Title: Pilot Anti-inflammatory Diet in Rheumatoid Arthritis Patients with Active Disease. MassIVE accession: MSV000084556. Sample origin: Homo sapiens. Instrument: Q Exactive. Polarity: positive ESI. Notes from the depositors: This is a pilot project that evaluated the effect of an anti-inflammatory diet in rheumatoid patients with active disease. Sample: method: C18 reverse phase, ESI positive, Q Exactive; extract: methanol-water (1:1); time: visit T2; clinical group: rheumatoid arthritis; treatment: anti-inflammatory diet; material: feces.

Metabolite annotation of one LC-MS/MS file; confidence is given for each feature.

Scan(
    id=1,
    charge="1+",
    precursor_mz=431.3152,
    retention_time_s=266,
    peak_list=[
    (81.0704, 76, "C6H9+"),
    (93.0706, 61, "C7H9+"),
    (95.0861, 87, "C7H11+"),
    (101.0600, 100, "C5H9O2+"),
    (105.0705, 57, "C8H9+"),
    (107.0858, 91, "C8H11+"),
    (109.1014, 47, "C8H13+"),
    (113.0962, 90, "C7H13O+"),
    (119.0859, 75, "C9H11+"),
    (121.1013, 54, "C9H13+"),
    (131.0857, 54, "C10H11+"),
    (133.1013, 75, "C10H13+"),
    (135.1169, 58, "C10H15+"),
    (145.1011, 125, "C11H13+"),
    (147.1172, 60, "C11H15+"),
    (159.1172, 127, "C12H15+"),
    (161.1327, 76, "C12H17+"),
    (171.1170, 49, "C13H15+"),
    (199.1477, 95, "C15H19+"),
    (213.1643, 109, "C16H21+"),
    (215.1795, 77, "C16H23+"),
    (227.1798, 89, "C17H23+"),
    (241.1956, 70, "C18H25+"),
    (253.1953, 63, "C19H25+"),
    (255.2113, 85, "C19H27+"),
    (367.2993, 110, "C26H39O+ (CH2O2 + H2O lost)"),
    (395.2949, 46, "C27H39O2+ (2 H2O lost)"),
    (413.3053, 999, "C27H41O3+ (H2O lost)")
]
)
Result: Ion formula C27H43O4+; adduct and structure open. Class: Steroids and steroid derivatives.

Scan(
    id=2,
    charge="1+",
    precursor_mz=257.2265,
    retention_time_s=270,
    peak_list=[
    (67.0549, 37, "C5H7+"),
    (79.0546, 22, "C6H7+"),
    (81.0705, 71, "C6H9+"),
    (83.0861, 59, "C6H11+"),
    (93.0703, 39, "C7H9+"),
    (95.0860, 115, "C7H11+"),
    (105.0702, 45, "C8H9+"),
    (107.0859, 61, "C8H11+"),
    (109.1014, 104, "C8H13+"),
    (119.0862, 22, "C9H11+"),
    (121.1017, 78, "C9H13+"),
    (123.1168, 26, "C9H15+"),
    (133.1009, 67, "C10H13+"),
    (134.0964, 39),
    (135.1170, 119, "C10H15+"),
    (137.1329, 18, "C10H17+"),
    (140.0687, 32),
    (145.1020, 16, "C11H13+"),
    (147.1170, 193, "C11H15+"),
    (149.1326, 97, "C11H17+"),
    (161.1327, 230, "C12H17+ (C7H12 lost)"),
    (163.1490, 18, "C12H19+ (C7H10 lost)"),
    (173.1326, 21, "C13H17+ (C6H12 lost)"),
    (175.1483, 172, "C13H19+ (C6H10 lost)"),
    (187.1482, 32, "C14H19+ (C5H10 lost)"),
    (189.1642, 43, "C14H21+ (C5H8 lost)"),
    (201.1643, 68, "C15H21+ (C4H8 lost)"),
    (257.2264, 999, "C19H29+ precursor")
]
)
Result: Ion formula C19H29+; adduct and structure open. Class: Steroids and steroid derivatives.
Possible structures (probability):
  Androstane-3,17-diol, CC12CCC3C(CCC4CC(O)CCC43C)C1CCC2O as [M+H-2H2O]+, p=0.12
  CC12CCCC1C1CC=C3CC(O)CCC3(C)C1CC2 as [M+H-H2O]+, p=0.09
  CC12CCCC=C1CCC1C2CCC2(C)C(O)CCC12 as [M+H-H2O]+, p=0.09
  not listed, p=0.70

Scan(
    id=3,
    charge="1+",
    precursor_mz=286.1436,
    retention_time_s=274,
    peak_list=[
    (69.0705, 38),
    (84.0812, 25, "C5H10N+ tetrahydropyridinium (piperidine type)"),
    (86.0969, 27, "C5H12N+ from *N1CCCCC1"),
    (112.0758, 54, "C6H10NO+ from *C(=O)N1CCCCC1"),
    (115.0545, 36, "C9H7+"),
    (135.0442, 168, "C8H7O2+"),
    (143.0492, 52, "C10H7O+"),
    (151.0994, 16),
    (171.0439, 50, "C11H7O2+"),
    (173.0597, 41, "C11H9O2+ from *C=CC=Cc1ccc2c(c1)OCO2"),
    (201.0547, 999, "C12H9O3+ from *C(=O)C=CC=Cc1ccc2c(c1)OCO2"),
    (286.1438, 780, "C17H20NO3+ precursor")
]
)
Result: Level 2: Piperine | C17H19NO3 | [M+H]+ | O=C(C=CC=Cc1ccc2c(c1)OCO2)N1CCCCC1

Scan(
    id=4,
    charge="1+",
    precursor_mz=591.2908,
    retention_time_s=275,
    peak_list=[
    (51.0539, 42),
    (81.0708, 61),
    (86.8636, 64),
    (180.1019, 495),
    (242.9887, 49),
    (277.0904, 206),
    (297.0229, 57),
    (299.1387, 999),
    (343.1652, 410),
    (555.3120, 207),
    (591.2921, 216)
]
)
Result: No annotation.

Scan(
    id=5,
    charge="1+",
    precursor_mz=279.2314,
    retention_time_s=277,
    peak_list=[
    (57.0705, 57, "C4H9+"),
    (67.0550, 666, "C5H7+"),
    (69.0705, 117, "C5H9+"),
    (71.0863, 87, "C5H11+"),
    (79.0550, 111, "C6H7+"),
    (81.0705, 999, "C6H9+"),
    (83.0861, 102, "C6H11+"),
    (93.0705, 224, "C7H9+"),
    (95.0861, 972, "C7H11+"),
    (105.0704, 64, "C8H9+"),
    (107.0859, 120, "C8H11+"),
    (109.1015, 512, "C8H13+"),
    (121.1015, 195, "C9H13+"),
    (123.1168, 275, "C9H15+"),
    (131.0857, 95, "C10H11+"),
    (133.1017, 88, "C10H13+"),
    (135.1172, 160, "C10H15+"),
    (137.1332, 193, "C10H17+"),
    (145.1016, 70, "C11H13+"),
    (147.1167, 90, "C11H15+"),
    (149.0235, 258),
    (149.1326, 80, "C11H17+"),
    (159.1175, 66),
    (163.1484, 65, "C12H19+"),
    (173.1325, 92),
    (243.2110, 61, "C18H27+ (2 H2O lost)"),
    (261.2226, 211, "C18H29O+ (H2O lost)"),
    (279.2329, 665, "C18H31O2+ precursor")
]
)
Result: Ion formula C18H31O2+; adduct and structure open. Class: Fatty Acyls.

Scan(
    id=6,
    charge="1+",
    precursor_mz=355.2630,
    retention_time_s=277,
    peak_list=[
    (81.0705, 57, "C6H9+"),
    (93.0704, 33),
    (95.0859, 55, "C7H11+"),
    (105.0702, 29),
    (107.0859, 61, "C8H11+"),
    (109.1015, 49, "C8H13+"),
    (119.0856, 35),
    (121.1014, 45, "C9H13+"),
    (133.1013, 38),
    (135.1169, 37),
    (145.1012, 537, "C11H13+"),
    (147.1168, 68, "C11H15+"),
    (149.1325, 222, "C11H17+"),
    (159.1169, 60, "C12H15+"),
    (161.1325, 47, "C12H17+"),
    (163.1480, 45, "C12H19+"),
    (199.1481, 107, "C15H19+"),
    (201.1638, 57, "C15H21+"),
    (213.1638, 79, "C16H21+"),
    (215.1793, 60, "C16H23+"),
    (227.1437, 29),
    (227.1791, 45, "C17H23+"),
    (245.1534, 51, "C16H21O2+"),
    (259.1690, 35),
    (309.2575, 999, "C23H33+ (CH2O2 lost)"),
    (319.2422, 31),
    (337.2524, 113, "C24H33O+ (H2O lost)"),
    (355.2631, 683, "C24H35O2+ precursor")
]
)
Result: Ion formula C24H35O2+; adduct and structure open. Class: Steroids and steroid derivatives.

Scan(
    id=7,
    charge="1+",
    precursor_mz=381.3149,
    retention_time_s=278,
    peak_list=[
    (81.0705, 252, "C6H9+"),
    (83.0860, 92, "C6H11+"),
    (93.0705, 93, "C7H9+"),
    (95.0860, 237, "C7H11+"),
    (107.0859, 185, "C8H11+"),
    (109.1017, 246, "C8H13+"),
    (119.0861, 87, "C9H11+"),
    (121.1015, 172, "C9H13+"),
    (123.1172, 88, "C9H15+"),
    (129.0700, 93, "C10H9+"),
    (131.0853, 89, "C10H11+"),
    (145.1018, 143, "C11H13+"),
    (147.1168, 130, "C11H15+"),
    (159.1172, 111, "C12H15+"),
    (169.1011, 141, "C13H13+"),
    (173.1311, 93),
    (185.1335, 129, "C14H17+"),
    (197.1324, 126, "C15H17+"),
    (201.1630, 96),
    (211.1484, 144, "C16H19+"),
    (213.1648, 104, "C16H21+"),
    (251.1795, 126, "C19H23+"),
    (253.1933, 104),
    (255.2100, 96),
    (267.2109, 85, "C20H27+"),
    (271.2054, 93, "C19H27O+"),
    (363.3046, 236, "C27H39+ (H2O lost)"),
    (381.3151, 999, "C27H41O+ precursor")
]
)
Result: Ion formula C27H41O+; adduct and structure open. Class: Steroids and steroid derivatives.
Possible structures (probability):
  C=C(C)CC=CC(C)C1CCC2C3=CC=C4CC(O)CCC4(C)C3CCC21C as [M+H]+, p=0.06
  CC(CCCC(C)(C)O)C1CCC2C3=CC=C4CC(O)CC(O)C4(C)C3CCC21C as [M+H-2H2O]+, p=0.06
  CC(C=CC1CC1C)C1CCC2C3=CC=C4CC(O)CCC4(C)C3CCC21C as [M+H]+, p=0.04
  not listed, p=0.84

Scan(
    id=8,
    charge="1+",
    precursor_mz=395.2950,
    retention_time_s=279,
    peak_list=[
    (81.0706, 110, "C6H9+"),
    (83.0864, 119, "C6H11+"),
    (93.0705, 71, "C7H9+"),
    (95.0861, 111, "C7H11+"),
    (97.1015, 149, "C7H13+"),
    (109.1015, 88, "C8H13+"),
    (143.0858, 281, "C11H11+"),
    (145.1012, 318, "C11H13+"),
    (157.1014, 195, "C12H13+"),
    (159.1172, 149, "C12H15+"),
    (169.1012, 370, "C13H13+"),
    (171.1167, 163, "C13H15+"),
    (183.1174, 173, "C14H15+"),
    (195.1170, 79, "C15H15+"),
    (197.1328, 150, "C15H17+"),
    (209.1335, 87, "C16H17+"),
    (211.1482, 87, "C16H19+"),
    (223.1477, 110, "C17H19+"),
    (225.1642, 247, "C17H21+"),
    (249.1639, 107, "C19H21+"),
    (251.1797, 209, "C19H23+"),
    (253.1956, 148, "C19H25+"),
    (287.2009, 101, "C19H27O2+"),
    (295.2054, 217, "C21H27O+"),
    (313.2165, 291, "C21H29O2+ (C6H10 lost)"),
    (339.2312, 120, "C23H31O2+ (C4H8 lost)"),
    (377.2849, 244, "C27H37O+ (H2O lost)"),
    (395.2945, 999, "C27H39O2+ precursor")
]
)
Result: Ion formula C27H39O2+; adduct and structure open. Class: Steroids and steroid derivatives.

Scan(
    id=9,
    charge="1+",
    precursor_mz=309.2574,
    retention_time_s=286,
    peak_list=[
    (81.0706, 57, "C6H9+"),
    (95.0863, 61, "C7H11+"),
    (119.0860, 45, "C9H11+"),
    (121.1022, 48, "C9H13+"),
    (145.1014, 303, "C11H13+"),
    (147.1176, 83, "C11H15+"),
    (149.1333, 149, "C11H17+"),
    (159.1167, 63, "C12H15+"),
    (161.1323, 68, "C12H17+"),
    (199.1482, 84, "C15H19+"),
    (201.1645, 157, "C15H21+"),
    (213.1647, 67, "C16H21+ (C7H12 lost)"),
    (215.1804, 109, "C16H23+ (C7H10 lost)"),
    (227.1794, 60, "C17H23+ (C6H10 lost)"),
    (309.2578, 999, "C23H33+ precursor")
]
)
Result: Ion formula C23H33+; adduct and structure open. Possibly formed in the source.

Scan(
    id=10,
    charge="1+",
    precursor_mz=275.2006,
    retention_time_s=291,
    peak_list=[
    (67.0549, 58, "C5H7+"),
    (81.0705, 173, "C6H9+"),
    (91.0548, 73, "C7H7+"),
    (93.0703, 119, "C7H9+"),
    (95.0860, 219, "C7H11+"),
    (99.0447, 58, "C5H7O2+"),
    (105.0704, 146, "C8H9+"),
    (107.0859, 172, "C8H11+"),
    (109.1015, 131, "C8H13+"),
    (119.0859, 118, "C9H11+"),
    (121.1012, 125, "C9H13+"),
    (127.0757, 57, "C7H11O2+"),
    (133.1010, 256, "C10H13+"),
    (135.1170, 177, "C10H15+"),
    (145.1010, 70, "C11H13+"),
    (147.1170, 287, "C11H15+"),
    (149.0961, 59, "C10H13O+"),
    (153.0902, 60),
    (159.1173, 68, "C12H15+"),
    (161.1327, 245, "C12H17+"),
    (167.1066, 67, "C10H15O2+"),
    (175.1483, 67, "C13H19+"),
    (179.1066, 67, "C11H15O2+ (C7H12 lost)"),
    (193.1216, 91),
    (215.1790, 177, "C16H23+ (C2H4O2 lost)"),
    (239.1798, 177, "C18H23+ (2 H2O lost)"),
    (257.1901, 222, "C18H25O+ (H2O lost)"),
    (275.2004, 999, "C18H27O2+ precursor")
]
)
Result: Ion formula C18H27O2+; adduct and structure open.

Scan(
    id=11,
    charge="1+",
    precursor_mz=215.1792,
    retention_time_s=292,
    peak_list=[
    (55.0551, 8, "C4H7+"),
    (67.0549, 15, "C5H7+"),
    (69.0704, 9, "C5H9+"),
    (79.0549, 13, "C6H7+"),
    (81.0705, 47, "C6H9+"),
    (83.0861, 12, "C6H11+"),
    (91.0548, 16, "C7H7+"),
    (93.0703, 46, "C7H9+"),
    (95.0861, 79, "C7H11+"),
    (105.0703, 74, "C8H9+"),
    (107.0860, 88, "C8H11+"),
    (109.1017, 37, "C8H13+"),
    (117.0701, 12, "C9H9+ (C7H14 lost)"),
    (119.0857, 102, "C9H11+ (C7H12 lost)"),
    (121.1014, 76, "C9H13+ (C7H10 lost)"),
    (123.1169, 10, "C9H15+ (C7H8 lost)"),
    (131.0857, 34, "C10H11+ (C6H12 lost)"),
    (133.1013, 118, "C10H13+ (C6H10 lost)"),
    (135.1171, 31, "C10H15+ (C6H8 lost)"),
    (145.1013, 100, "C11H13+ (C5H10 lost)"),
    (147.1169, 43, "C11H15+ (C5H8 lost)"),
    (159.1168, 142, "C12H15+ (C4H8 lost)"),
    (173.1325, 68, "C13H17+ (C3H6 lost)"),
    (187.1484, 37, "C14H19+ (C2H4 lost)"),
    (215.1795, 999, "C16H23+ precursor")
]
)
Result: Ion formula C16H23+; adduct and structure open. Possibly formed in the source.

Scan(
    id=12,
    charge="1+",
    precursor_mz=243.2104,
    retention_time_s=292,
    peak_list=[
    (67.0549, 16, "C5H7+"),
    (69.0705, 15, "C5H9+"),
    (81.0705, 113, "C6H9+"),
    (91.0547, 19, "C7H7+"),
    (93.0703, 43, "C7H9+"),
    (95.0860, 117, "C7H11+"),
    (105.0703, 51, "C8H9+"),
    (107.0860, 82, "C8H11+"),
    (109.1015, 68, "C8H13+"),
    (119.0859, 40, "C9H11+"),
    (121.1016, 57, "C9H13+"),
    (123.1171, 18, "C9H15+"),
    (131.0860, 29, "C10H11+"),
    (133.1012, 82, "C10H13+"),
    (135.1171, 123, "C10H15+"),
    (145.1013, 34, "C11H13+ (C7H14 lost)"),
    (147.1169, 124, "C11H15+ (C7H12 lost)"),
    (149.1326, 104, "C11H17+ (C7H10 lost)"),
    (159.1170, 48, "C12H15+ (C6H12 lost)"),
    (161.1326, 84, "C12H17+ (C6H10 lost)"),
    (163.1482, 19, "C12H19+ (C6H8 lost)"),
    (173.1328, 51, "C13H17+ (C5H10 lost)"),
    (183.1176, 20),
    (187.1481, 120, "C14H19+ (C4H8 lost)"),
    (201.1641, 52, "C15H21+ (C3H6 lost)"),
    (215.1791, 26, "C16H23+ (C2H4 lost)"),
    (225.1635, 36),
    (243.2108, 999, "C18H27+ precursor")
]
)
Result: Ion formula C18H27+; adduct and structure open.
